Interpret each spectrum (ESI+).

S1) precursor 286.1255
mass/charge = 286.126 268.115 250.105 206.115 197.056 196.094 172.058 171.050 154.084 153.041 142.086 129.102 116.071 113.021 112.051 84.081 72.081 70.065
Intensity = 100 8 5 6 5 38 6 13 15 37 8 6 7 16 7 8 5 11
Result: The ion is C11H21NNaO6+. This ion alone may not settle the call. RT = 0.5 min.
Peaks: 286.126 C11H21NNaO6+ (precursor); 268.115 C11H19NNaO5+; 206.115 C10H17NNaO2+; 196.094 C8H15NNaO3+; 172.058 C5H11NNaO4+; 154.084 C6H13NNaO2+; 142.086 C7H12NO2+; 116.071 C5H10NO2+; 113.021 C3H6NaO3+; 84.081 C5H10N+; 72.081 C4H10N+; 70.065 C4H8N+

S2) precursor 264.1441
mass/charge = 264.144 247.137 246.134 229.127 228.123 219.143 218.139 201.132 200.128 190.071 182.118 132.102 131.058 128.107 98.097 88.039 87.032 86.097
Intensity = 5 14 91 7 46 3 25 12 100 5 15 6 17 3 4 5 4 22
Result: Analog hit: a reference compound | CC(C)CC(NC(C=O)C(O)C(O)C(O)CO)C(=O)O | [M+H]+ | delta -30.0106 | -CH2O. 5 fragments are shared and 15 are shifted. Likely C11H21NO6, observed as [M+H]+. The formula is firmer than the structure. RT = 0.5 min.
Peaks: 264.144 C11H22NO6+ (precursor); 246.134 C11H20NO5+; 228.123 C11H18NO4+; 218.139 C10H20NO4+; 200.128 C10H18NO3+; 190.071 C7H12NO5+; 182.118 C10H16NO2+; 132.102 C6H14NO2+; 128.107 C7H14NO+; 98.097 C6H12N+; 88.039 C3H6NO2+; 86.097 C5H12N+

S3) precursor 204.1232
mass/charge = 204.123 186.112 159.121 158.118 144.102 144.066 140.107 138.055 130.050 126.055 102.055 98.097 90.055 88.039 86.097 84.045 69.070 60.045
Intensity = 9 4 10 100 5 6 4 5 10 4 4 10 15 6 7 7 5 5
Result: The ion is C9H18NO4+. Likely class: Carboxylic acids and derivatives. RT = 0.5 min.
Peaks: 204.123 C9H18NO4+ (precursor); 186.112 C9H16NO3+; 158.118 C8H16NO2+; 144.102 C7H14NO2+; 144.066 C6H10NO3+; 140.107 C8H14NO+; 138.055 C7H8NO2+; 130.050 C5H8NO3+; 102.055 C4H8NO2+; 98.097 C6H12N+; 90.055 C3H8NO2+; 88.039 C3H6NO2+; 86.097 C5H12N+; 84.045 C4H6NO+; 69.070 C5H9+; 60.045 C2H6NO+

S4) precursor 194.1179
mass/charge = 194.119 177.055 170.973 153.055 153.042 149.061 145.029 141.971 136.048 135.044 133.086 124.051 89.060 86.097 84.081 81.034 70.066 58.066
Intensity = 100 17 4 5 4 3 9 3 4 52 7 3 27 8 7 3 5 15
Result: The ion is C11H16NO2+. RT = 0.5 min.
Peaks: 194.119 C11H16NO2+ (precursor); 149.061 C9H9O2+; 135.044 C8H7O2+; 86.097 C5H12N+; 84.081 C5H10N+; 81.034 C5H5O+; 70.066 C4H8N+; 58.066 C3H8N+
Chance of each structure for C11H16NO2 [M]+: (4-carboxyphenyl)methyl-trimethylazanium, C[N+](C)(C)Cc1ccc(C(=O)O)cc1: 0.10; something else: 0.90

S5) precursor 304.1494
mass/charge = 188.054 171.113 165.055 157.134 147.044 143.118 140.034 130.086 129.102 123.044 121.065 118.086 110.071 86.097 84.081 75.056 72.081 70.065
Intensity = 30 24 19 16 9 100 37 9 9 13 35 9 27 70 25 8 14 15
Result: Likely formula C12H21N3O6 ([M+H]+, ion C12H22N3O6+). RT = 0.5 min.
Peaks: 188.054 C7H10NO5+; 171.113 C8H15N2O2+; 165.055 C9H9O3+; 157.134 C8H17N2O+; 147.044 C9H7O2+; 143.118 C7H15N2O+; 140.034 C6H6NO3+; 130.086 C6H12NO2+; 129.102 C6H13N2O+; 123.044 C7H7O2+; 121.065 C8H9O+; 118.086 C5H12NO2+; 110.071 C5H8N3+; 86.097 C5H12N+; 84.081 C5H10N+; 75.056 C2H7N2O+; 72.081 C4H10N+; 70.065 C4H8N+
Chance of each structure for C12H21N3O6 [M+H]+: Gly-Ile-Asp, CCC(C)C(NC(=O)CN)C(=O)NC(CC(=O)O)C(=O)O: 0.10; Gly-Leu-Asp, CC(C)CC(NC(=O)CN)C(=O)NC(CC(=O)O)C(=O)O: 0.06; something else: 0.84

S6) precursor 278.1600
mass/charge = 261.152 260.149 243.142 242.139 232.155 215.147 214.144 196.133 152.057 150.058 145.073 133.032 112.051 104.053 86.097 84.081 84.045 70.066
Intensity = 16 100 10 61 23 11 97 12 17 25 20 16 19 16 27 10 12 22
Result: Likely formula C12H23NO6 ([M+H]+, ion C12H24NO6+). RT = 0.5 min.
Peaks: 260.149 C12H22NO5+; 242.139 C12H20NO4+; 232.155 C11H22NO4+; 214.144 C11H20NO3+; 196.133 C11H18NO2+; 86.097 C5H12N+; 84.081 C5H10N+; 84.045 C4H6NO+; 70.066 C4H8N+

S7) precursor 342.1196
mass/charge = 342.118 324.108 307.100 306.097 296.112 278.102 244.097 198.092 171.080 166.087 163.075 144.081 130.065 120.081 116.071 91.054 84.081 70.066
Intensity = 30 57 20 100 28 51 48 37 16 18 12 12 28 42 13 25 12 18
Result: Likely formula C15H19NO8 ([M+H]+, ion C15H20NO8+). Likely class: Carboxylic acids and derivatives. RT = 0.5 min.
Peaks: 342.118 C15H20NO8+ (precursor); 324.108 C15H18NO7+; 306.097 C15H16NO6+; 296.112 C14H18NO6+; 278.102 C14H16NO5+; 244.097 C14H14NO3+; 198.092 C13H12NO+; 171.080 C12H11O+; 166.087 C9H12NO2+; 163.075 C10H11O2+; 144.081 C10H10N+; 130.065 C9H8N+; 120.081 C8H10N+; 116.071 C5H10NO2+; 91.054 C7H7+; 84.081 C5H10N+; 70.066 C4H8N+
Chance of each structure for C15H19NO8 [M+H]+: O=C(O)C(Cc1ccccc1)NCC(=O)C(O)C(O)C(O)C(=O)O: 0.13; O=C(O)C(Cc1ccccc1)NC(=O)C1OC(O)C(O)C(O)C1O (in silico): 0.11; something else: 0.76

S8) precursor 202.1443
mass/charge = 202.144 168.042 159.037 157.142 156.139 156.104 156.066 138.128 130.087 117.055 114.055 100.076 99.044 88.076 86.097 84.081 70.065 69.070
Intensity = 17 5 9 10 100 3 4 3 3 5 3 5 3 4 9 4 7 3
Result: Likely formula C10H19NO3 ([M+H]+, ion C10H20NO3+). Likely class: Carboxylic acids and derivatives. RT = 0.5 min.
Peaks: 202.144 C10H20NO3+ (precursor); 156.139 C9H18NO+; 117.055 C5H9O3+; 100.076 C5H10NO+; 88.076 C4H10NO+; 86.097 C5H12N+; 70.065 C4H8N+
Chance of each structure for C10H19NO3 [M+H]+: CC(=O)C(C)NC(CC(C)C)C(=O)O (in silico): 0.08; CCC(C)C(NC(C)C(C)=O)C(=O)O (in silico): 0.07; something else: 0.85

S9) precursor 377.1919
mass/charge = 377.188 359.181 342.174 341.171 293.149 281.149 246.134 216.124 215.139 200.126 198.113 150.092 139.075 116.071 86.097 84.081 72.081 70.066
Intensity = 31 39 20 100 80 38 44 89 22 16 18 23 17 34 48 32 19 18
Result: Likely formula C16H28N2O8 ([M+H]+, ion C16H29N2O8+). RT = 0.5 min.
Peaks: 377.188 C16H29N2O8+ (precursor); 359.181 C16H27N2O7+; 341.171 C16H25N2O6+; 293.149 C15H21N2O4+; 281.149 C14H21N2O4+; 246.134 C11H20NO5+; 216.124 C10H18NO4+; 215.139 C10H19N2O3+; 198.113 C10H16NO3+; 150.092 C9H12NO+; 139.075 C8H11O2+; 116.071 C5H10NO2+; 86.097 C5H12N+; 84.081 C5H10N+; 72.081 C4H10N+; 70.066 C4H8N+

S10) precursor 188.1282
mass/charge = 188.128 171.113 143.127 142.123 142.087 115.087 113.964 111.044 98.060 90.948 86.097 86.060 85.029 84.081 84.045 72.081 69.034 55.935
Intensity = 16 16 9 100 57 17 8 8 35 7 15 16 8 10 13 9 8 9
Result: Likely formula C9H17NO3 ([M+H]+, ion C9H18NO3+). Likely class: Carboxylic acids and derivatives. RT = 0.5 min.
Peaks: 188.128 C9H18NO3+ (precursor); 142.123 C8H16NO+; 142.087 C7H12NO2+; 111.044 C6H7O2+; 98.060 C5H8NO+; 86.097 C5H12N+; 86.060 C4H8NO+; 85.029 C4H5O2+; 84.081 C5H10N+; 84.045 C4H6NO+; 72.081 C4H10N+; 69.034 C4H5O+

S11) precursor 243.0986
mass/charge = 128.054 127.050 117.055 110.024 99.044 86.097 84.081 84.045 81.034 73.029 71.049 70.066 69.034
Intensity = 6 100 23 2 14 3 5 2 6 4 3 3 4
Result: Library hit: Thymidine; C10H14N2O5; [M+H]+; Cc1cn(C2CC(O)C(CO)O2)c(=O)[nH]c1=O. RT = 0.5 min.
Peaks: 127.050 C5H7N2O2+ (piece *n1cc(C)c(=O)[nH]c1=O); 117.055 C5H9O3+ (piece *C1CC(O)C(CO)O1); 110.024 C5H4NO2+; 99.044 C5H7O2+; 84.045 C4H6NO+; 81.034 C5H5O+; 73.029 C3H5O2+; 71.049 C4H7O+; 69.034 C4H5O+

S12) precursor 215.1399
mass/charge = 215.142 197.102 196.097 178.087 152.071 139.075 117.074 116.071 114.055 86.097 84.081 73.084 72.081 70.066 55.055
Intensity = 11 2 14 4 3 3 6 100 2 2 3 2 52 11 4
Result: C10H18N2O3, seen as [M+H]+. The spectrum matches Valylproline, CC(C)C(N)C(=O)N1CCCC1C(=O)O (MSI level 2). Co-elutes with S9, which gives this ion as a fragment: possibly formed in the source. RT = 0.6 min.
Peaks: 116.071 C5H10NO2+ (piece *N1CCCC1C(=O)O); 86.097 C5H12N+; 84.081 C5H10N+; 72.081 C4H10N+ valine immonium; 70.066 C4H8N+ pyrrolinium (proline/pyrrolidine immonium); 55.055 C4H7+

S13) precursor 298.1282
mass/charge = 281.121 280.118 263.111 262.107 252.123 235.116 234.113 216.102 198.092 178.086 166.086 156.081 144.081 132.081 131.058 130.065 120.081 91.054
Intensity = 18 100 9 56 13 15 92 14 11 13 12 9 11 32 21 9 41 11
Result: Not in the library, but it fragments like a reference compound (O=CC(NC(Cc1ccccc1)C(=O)O)C(O)C(O)C(O)CO) offset by -30.0106 = -CH2O. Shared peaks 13, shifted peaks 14. Formula C14H19NO6, [M+H]+. The link is tentative. RT = 0.6 min.
Peaks: 280.118 C14H18NO5+; 262.107 C14H16NO4+; 252.123 C13H18NO4+; 234.113 C13H16NO3+; 216.102 C13H14NO2+; 198.092 C13H12NO+; 178.086 C10H12NO2+; 166.086 C9H12NO2+; 156.081 C11H10N+; 144.081 C10H10N+; 132.081 C9H10N+; 130.065 C9H8N+; 120.081 C8H10N+; 91.054 C7H7+

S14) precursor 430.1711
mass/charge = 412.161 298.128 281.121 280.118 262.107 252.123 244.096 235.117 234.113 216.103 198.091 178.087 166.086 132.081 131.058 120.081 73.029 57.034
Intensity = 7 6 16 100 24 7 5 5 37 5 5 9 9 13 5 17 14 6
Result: Likely formula C19H27NO10 ([M+H]+, ion C19H28NO10+). Likely class: Carboxylic acids and derivatives. RT = 0.6 min.
Peaks: 412.161 C19H26NO9+; 298.128 C14H20NO6+; 280.118 C14H18NO5+; 262.107 C14H16NO4+; 252.123 C13H18NO4+; 234.113 C13H16NO3+; 216.103 C13H14NO2+; 198.091 C13H12NO+; 178.087 C10H12NO2+; 166.086 C9H12NO2+; 132.081 C9H10N+; 120.081 C8H10N+; 73.029 C3H5O2+; 57.034 C3H5O+

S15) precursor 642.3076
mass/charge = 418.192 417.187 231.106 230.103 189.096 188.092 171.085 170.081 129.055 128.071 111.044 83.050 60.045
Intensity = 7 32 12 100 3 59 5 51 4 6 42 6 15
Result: No annotation. RT = 0.6 min

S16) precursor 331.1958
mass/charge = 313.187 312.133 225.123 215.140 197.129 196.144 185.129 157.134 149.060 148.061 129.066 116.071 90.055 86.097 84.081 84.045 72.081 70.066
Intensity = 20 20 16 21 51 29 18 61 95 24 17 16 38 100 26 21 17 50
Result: Likely formula C14H26N4O5 ([M+H]+, ion C14H27N4O5+). RT = 0.6 min.
Peaks: 313.187 C14H25N4O4+; 225.123 C11H17N2O3+; 215.140 C10H19N2O3+; 197.129 C10H17N2O2+; 196.144 C10H18N3O+; 185.129 C9H17N2O2+; 157.134 C8H17N2O+; 149.060 C9H9O2+; 148.061 C5H10NO4+; 129.066 C5H9N2O2+; 116.071 C5H10NO2+; 90.055 C3H8NO2+; 86.097 C5H12N+; 84.081 C5H10N+; 84.045 C4H6NO+; 72.081 C4H10N+; 70.066 C4H8N+
Chance of each structure for C14H26N4O5 [M+H]+: Gln-Leu-Ala, CC(C)CC(NC(=O)C(N)CCC(N)=O)C(=O)NC(C)C(=O)O: 0.11; Gln-Ile-Ala, CCC(C)C(NC(=O)C(N)CCC(N)=O)C(=O)NC(C)C(=O)O: 0.05; something else: 0.84

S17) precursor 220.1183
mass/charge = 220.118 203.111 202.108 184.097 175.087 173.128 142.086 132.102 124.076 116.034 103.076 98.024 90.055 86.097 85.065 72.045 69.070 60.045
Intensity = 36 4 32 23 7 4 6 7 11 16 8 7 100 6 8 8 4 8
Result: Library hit: pantothenic acid; C9H17NO5; [M+H]+; CC(C)(CO)C(O)C(=O)NCCC(=O)O. Compound class: Organooxygen compounds. RT = 0.6 min.
Peaks: 220.118 C9H18NO5+ (precursor); 202.108 C9H16NO4+; 184.097 C9H14NO3+; 142.086 C7H12NO2+; 124.076 C7H10NO+; 116.034 C4H6NO3+ (piece *C(=O)NCCC(=O)O); 103.076 C5H11O2+ (piece *C(O)C(C)(C)CO); 98.024 C4H4NO2+; 90.055 C3H8NO2+; 86.097 C5H12N+; 85.065 C5H9O+; 72.045 C3H6NO+; 69.070 C5H9+

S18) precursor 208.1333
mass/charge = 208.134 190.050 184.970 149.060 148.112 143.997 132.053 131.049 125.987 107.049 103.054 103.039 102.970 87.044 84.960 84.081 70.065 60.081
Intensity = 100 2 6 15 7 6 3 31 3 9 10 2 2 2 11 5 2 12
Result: The ion is C12H18NO2+. RT = 0.7 min.
Peaks: 208.134 C12H18NO2+ (precursor); 149.060 C9H9O2+; 148.112 C10H14N+; 131.049 C9H7O+; 107.049 C7H7O+; 103.054 C8H7+; 87.044 C4H7O2+; 84.081 C5H10N+; 70.065 C4H8N+; 60.081 C3H10N+

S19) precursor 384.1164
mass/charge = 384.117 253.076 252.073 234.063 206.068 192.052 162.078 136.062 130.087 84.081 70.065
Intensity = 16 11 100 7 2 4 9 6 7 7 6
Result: [M+H]+ of S-N6-succinyladenosine (C14H17N5O8); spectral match. O=C(O)CC(Nc1ncnc2c1ncn2C1OC(CO)C(O)C1O)C(=O)O. Class: Nucleosides, nucleotides, and analogues / Purine nucleosides. RT = 0.7 min.
Peaks: 384.117 C14H18N5O8+ (precursor); 252.073 C9H10N5O4+ (piece *n1cnc2c(NC(CC(=O)O)C(=O)O)ncnc21); 206.068 C8H8N5O2+; 162.078 C7H8N5+; 136.062 C5H6N5+ protonated adenine

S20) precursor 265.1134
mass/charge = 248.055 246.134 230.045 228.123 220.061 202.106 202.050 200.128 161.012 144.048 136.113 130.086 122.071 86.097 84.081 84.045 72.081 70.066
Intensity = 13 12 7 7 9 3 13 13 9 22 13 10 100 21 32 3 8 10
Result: The ion is C12H17N4OS+. RT = 0.7 min.
Peaks: 144.048 C6H10NOS+; 136.113 C9H14N+; 122.071 C6H8N3+; 86.097 C5H12N+; 84.081 C5H10N+; 72.081 C4H10N+; 70.066 C4H8N+

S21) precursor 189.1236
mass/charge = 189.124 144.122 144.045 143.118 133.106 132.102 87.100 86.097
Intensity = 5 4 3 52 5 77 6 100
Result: The ion is C8H17N2O3+. RT = 0.7 min.
Peaks: 189.124 C8H17N2O3+ (precursor); 143.118 C7H15N2O+; 132.102 C6H14NO2+; 86.097 C5H12N+

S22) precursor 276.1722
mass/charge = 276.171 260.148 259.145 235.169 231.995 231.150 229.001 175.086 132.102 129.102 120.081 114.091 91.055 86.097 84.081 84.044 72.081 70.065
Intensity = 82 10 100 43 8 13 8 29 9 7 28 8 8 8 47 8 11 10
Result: The ion is C15H22N3O2+. RT = 0.8 min.
Peaks: 276.171 C15H22N3O2+ (precursor); 259.145 C15H19N2O2+; 235.169 C13H21N3O+•; 231.150 C14H19N2O+; 175.086 C10H11N2O+; 132.102 C6H14NO2+; 129.102 C6H13N2O+; 120.081 C8H10N+; 114.091 C6H12NO+; 91.055 C7H7+; 86.097 C5H12N+; 84.081 C5H10N+; 84.044 C4H6NO+; 72.081 C4H10N+; 70.065 C4H8N+

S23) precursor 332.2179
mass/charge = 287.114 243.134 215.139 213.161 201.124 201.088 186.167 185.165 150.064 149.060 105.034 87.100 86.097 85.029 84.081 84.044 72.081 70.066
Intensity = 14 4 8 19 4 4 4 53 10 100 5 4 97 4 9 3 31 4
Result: Likely formula C15H29N3O5 ([M+H]+, ion C15H30N3O5+). RT = 0.8 min.
Peaks: 243.134 C11H19N2O4+; 215.139 C10H19N2O3+; 213.161 C11H21N2O2+; 201.088 C8H13N2O4+; 185.165 C10H21N2O+; 149.060 C9H9O2+; 105.034 C7H5O+; 86.097 C5H12N+; 85.029 C4H5O2+; 84.081 C5H10N+; 72.081 C4H10N+; 70.066 C4H8N+

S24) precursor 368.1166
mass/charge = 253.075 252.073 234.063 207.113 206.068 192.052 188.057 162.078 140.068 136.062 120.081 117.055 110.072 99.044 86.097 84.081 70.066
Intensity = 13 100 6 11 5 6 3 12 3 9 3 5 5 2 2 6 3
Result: Likely formula C14H17N5O7 ([M+H]+, ion C14H18N5O7+). Likely class: Purine nucleosides. RT = 0.9 min.
Peaks: 252.073 C9H10N5O4+; 207.113 C11H15N2O2+; 206.068 C8H8N5O2+; 192.052 C7H6N5O2+; 162.078 C7H8N5+; 136.062 C5H6N5+; 117.055 C5H9O3+; 110.072 C5H8N3+; 84.081 C5H10N+
Chance of each structure for C14H17N5O7 [M+H]+: O=C(O)CC(Nc1ncnc2c1ncn2C1CC(O)C(CO)O1)C(=O)O (in silico): 0.21; something else: 0.79

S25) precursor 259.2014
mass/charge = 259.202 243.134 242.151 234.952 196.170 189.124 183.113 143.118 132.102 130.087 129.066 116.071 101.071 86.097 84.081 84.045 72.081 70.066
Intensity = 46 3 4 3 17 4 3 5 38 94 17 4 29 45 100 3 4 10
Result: Likely formula C13H26N2O3 ([M+H]+, ion C13H27N2O3+). Likely class: Carboxylic acids and derivatives. RT = 0.9 min.
Peaks: 259.202 C13H27N2O3+ (precursor); 196.170 C12H22NO+; 143.118 C7H15N2O+; 132.102 C6H14NO2+; 130.087 C6H12NO2+; 129.066 C5H9N2O2+; 116.071 C5H10NO2+; 101.071 C4H9N2O+; 86.097 C5H12N+; 84.081 C5H10N+; 70.066 C4H8N+

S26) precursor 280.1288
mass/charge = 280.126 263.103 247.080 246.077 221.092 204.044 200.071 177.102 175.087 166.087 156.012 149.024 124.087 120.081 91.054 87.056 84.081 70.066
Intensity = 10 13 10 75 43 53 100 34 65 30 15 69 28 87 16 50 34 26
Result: C13H17N3O4, [M+H]+: asparaginyl-phenylalanine or an isomer (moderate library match). c1cccc(CC(NC(=O)C(N)CC(N)=O)C(=O)O)c1. RT = 0.9 min.
Peaks: 263.103 C13H15N2O4+; 221.092 C11H13N2O3+; 200.071 C12H10NO2+; 177.102 C10H13N2O+; 175.087 C10H11N2O+; 166.087 C9H12NO2+; 149.024 C8H5O3+; 120.081 C8H10N+; 91.054 C7H7+; 87.056 C3H7N2O+; 84.081 C5H10N+; 70.066 C4H8N+

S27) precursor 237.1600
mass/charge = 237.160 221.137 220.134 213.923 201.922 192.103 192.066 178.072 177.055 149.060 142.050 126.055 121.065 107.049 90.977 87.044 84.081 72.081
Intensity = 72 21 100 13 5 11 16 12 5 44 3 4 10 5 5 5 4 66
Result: Likely formula C13H20N2O2 ([M+H]+, ion C13H21N2O2+). RT = 1.0 min.
Peaks: 237.160 C13H21N2O2+ (precursor); 220.134 C13H18NO2+; 192.103 C11H14NO2+; 149.060 C9H9O2+; 126.055 C6H8NO2+; 121.065 C8H9O+; 107.049 C7H7O+; 87.044 C4H7O2+; 72.081 C4H10N+
Chance of each structure for C13H20N2O2 [M+H]+: N-(4-aminobutyl)-3-(4-hydroxyphenyl)propanimidic acid, NCCCCNC(=O)CCc1ccc(O)cc1: 0.25; NCCCCNC(=O)CCc1cccc(O)c1 (in silico): 0.10; N-(4-aminobutyl)-3-(2-hydroxyphenyl)propanamide, NCCCCNC(=O)CCc1ccccc1O: 0.08; something else: 0.57

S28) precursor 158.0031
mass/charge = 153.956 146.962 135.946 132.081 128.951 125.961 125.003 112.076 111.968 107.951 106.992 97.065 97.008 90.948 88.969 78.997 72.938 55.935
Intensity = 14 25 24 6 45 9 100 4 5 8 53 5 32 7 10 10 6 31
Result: Unknown. RT = 1.0 min

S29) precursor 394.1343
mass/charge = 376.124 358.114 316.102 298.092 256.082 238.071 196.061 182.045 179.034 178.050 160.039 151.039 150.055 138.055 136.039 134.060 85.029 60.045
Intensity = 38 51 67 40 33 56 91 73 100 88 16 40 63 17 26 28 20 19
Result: The ion is C15H24NO11+. RT = 1.0 min.
Peaks: 376.124 C15H22NO10+; 358.114 C15H20NO9+; 316.102 C13H18NO8+; 298.092 C13H16NO7+; 256.082 C11H14NO6+; 196.061 C9H10NO4+; 182.045 C8H8NO4+; 179.034 C9H7O4+; 178.050 C9H8NO3+; 160.039 C9H6NO2+; 151.039 C8H7O3+; 150.055 C8H8NO2+; 138.055 C7H8NO2+; 136.039 C7H6NO2+; 134.060 C8H8NO+; 85.029 C4H5O2+; 60.045 C2H6NO+

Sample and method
Species: Mus musculus
Acquired on: Q Exactive
Preparation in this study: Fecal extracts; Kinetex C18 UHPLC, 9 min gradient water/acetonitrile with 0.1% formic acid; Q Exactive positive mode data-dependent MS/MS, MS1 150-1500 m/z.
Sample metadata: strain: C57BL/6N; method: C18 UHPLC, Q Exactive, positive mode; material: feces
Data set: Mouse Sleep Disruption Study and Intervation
Tags: Sleep Disruption
